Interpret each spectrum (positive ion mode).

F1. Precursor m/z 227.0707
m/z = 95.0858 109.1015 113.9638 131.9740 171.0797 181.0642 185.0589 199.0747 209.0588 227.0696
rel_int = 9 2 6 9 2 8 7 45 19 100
ion = - - - - [C12H11O+ (loss of C2O2)] [C13H9O+ (loss of CH2O2)] [C12H9O2+ (loss of C2H2O)] [C13H11O2+ (loss of CO)] [C14H9O2+ (loss of H2O)] [precursor]
ID: Ion formula C14H11O3+; adduct and structure open. Retention 2113 s.

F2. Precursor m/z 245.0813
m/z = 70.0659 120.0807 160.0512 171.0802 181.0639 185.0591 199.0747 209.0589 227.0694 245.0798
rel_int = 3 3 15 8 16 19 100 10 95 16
ion = - - [C10H8O2+•] [C12H11O+ (loss of C2H2O3)] [C13H9O+ (loss of CH2O2 + H2O)] [C12H9O2+ (loss of C2H4O2)] [C13H11O2+ (loss of CH2O2)] [C14H9O2+ (loss of 2 H2O)] [C14H11O3+ (loss of H2O)] [precursor]
ID: Ion formula C14H13O4+; adduct and structure open. Retention 2113 s.

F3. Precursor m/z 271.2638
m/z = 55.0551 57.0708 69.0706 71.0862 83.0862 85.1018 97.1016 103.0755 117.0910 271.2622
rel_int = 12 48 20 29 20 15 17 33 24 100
ion = [C4H7+] [C4H9+] [C5H9+] [C5H11+] [C6H11+] [C6H13+] [C7H13+] [C5H11O2+] [C6H13O2+] [precursor]
ID: Likely formula C17H34O2 ([M+H]+, ion C17H35O2+). Likely class: Fatty Acyls. Retention 2113 s.
Ranked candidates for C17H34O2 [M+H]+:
Methyl hexadecanoate, CCCCCCCCCCCCCCCC(=O)OC, p=0.38
not listed, p=0.62

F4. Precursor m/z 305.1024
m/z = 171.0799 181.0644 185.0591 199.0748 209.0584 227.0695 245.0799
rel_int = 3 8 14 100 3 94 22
ion = - [C13H9O+] [C12H9O2+] [C13H11O2+] - [C14H11O3+ (loss of C2H6O3)] [C14H13O4+ (loss of C2H4O2)]
ID: Likely formula C16H16O6 ([M+H]+, ion C16H17O6+). Retention 2113 s.

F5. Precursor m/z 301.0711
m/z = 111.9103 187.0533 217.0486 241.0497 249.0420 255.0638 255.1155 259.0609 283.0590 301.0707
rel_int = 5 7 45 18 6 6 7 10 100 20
ion = - - [C12H9O4+ (loss of C4H4O2)] [C14H9O4+ (loss of C2H4O2)] - [C15H11O4+ (loss of CH2O2)] - [C14H11O5+ (loss of C2H2O)] [C16H11O5+ (loss of H2O)] [precursor]
ID: Ion formula C16H13O6+; adduct and structure open. Retention 2114 s.

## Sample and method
Source: Streptomyces coelicolor
MS platform: Diones UltiMate 3000
Preparation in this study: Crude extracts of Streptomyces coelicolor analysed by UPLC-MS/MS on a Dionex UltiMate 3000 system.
Data set: Streptomyces data August 2019
